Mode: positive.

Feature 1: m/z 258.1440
84.044 464 C4H6NO+
84.080 999 C5H10N+
102.054 88 C4H8NO2+
104.106 189
111.091 50 C6H11N2+
112.099 78
124.999 45
129.101 728 C6H13N2O+
130.085 354 C6H12NO2+
147.112 143 C6H15N2O2+
157.096 93
222.122 51
258.144 231 precursor
Annotation?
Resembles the [M+H]+ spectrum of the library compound (NC(CCCCNC(=O)CCC(N)C(=O)O)C(=O)O, m/z 276.1554); the precursor differs by -H2O. 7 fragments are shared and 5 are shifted. Ion formula C11H20N3O4+. Treat the relationship as a lead only. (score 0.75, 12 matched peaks). Eluted at 1.4 min.

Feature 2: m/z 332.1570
56.964 116
57.069 164 C4H9+
71.085 113 C5H11+
85.100 50 C6H13+
95.085 74 C7H11+
123.088 98 C5H12N2Na+
151.083 663 C6H12N2NaO+
158.996 56
164.920 64
169.094 286 C6H14N2NaO2+
204.018 61
204.062 503 C9H11NNaO3+
219.835 54
332.157 999 precursor
What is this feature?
Likely formula C15H23N3O4 ([M+Na]+, ion C15H23N3NaO4+). Likely class: Carboxylic acids and derivatives. Estimated probability 0.99. Eluted at 1.6 min.
Structure candidates for C15H23N3O4 [M+Na]+, most likely first: H-Lys-Tyr-OH, NCCCCC(N)C(=O)NC(Cc1ccc(O)cc1)C(=O)O (49%) | tyrosyllysine, NCCCCC(NC(=O)C(N)Cc1ccc(O)cc1)C(=O)O (5%) | not listed (46%)

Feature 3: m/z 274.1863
56.964 192
60.055 221
70.065 999 C4H8N+
72.080 70 C4H10N+
112.086 137 C5H10N3+
175.118 316 C6H15N4O2+
192.053 81
193.056 49
196.111 65
210.064 92
211.067 51
215.138 84 C10H19N2O3+
257.160 119
274.186 276 precursor
Best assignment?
Likely formula C11H23N5O3 ([M+H]+, ion C11H24N5O3+). Estimated probability 0.95. Eluted at 1.6 min.
Structure candidates for C11H23N5O3 [M+H]+, most likely first: Arg-Val, CC(C)C(NC(=O)C(N)CCCNC(=N)N)C(=O)O (20%) | not listed (80%)

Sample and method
Sample origin: Homo sapiens
Instrument: Orbitrap Fusion Lumos
Study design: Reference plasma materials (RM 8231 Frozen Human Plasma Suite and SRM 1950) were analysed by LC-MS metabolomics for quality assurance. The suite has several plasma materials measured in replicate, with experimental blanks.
Material: plasma (NIST RM 8231 suite)
Extract: cold ethanol protein precipitation
Group: suite 3 material C
Method: C18 HSS T3, positive mode
Title: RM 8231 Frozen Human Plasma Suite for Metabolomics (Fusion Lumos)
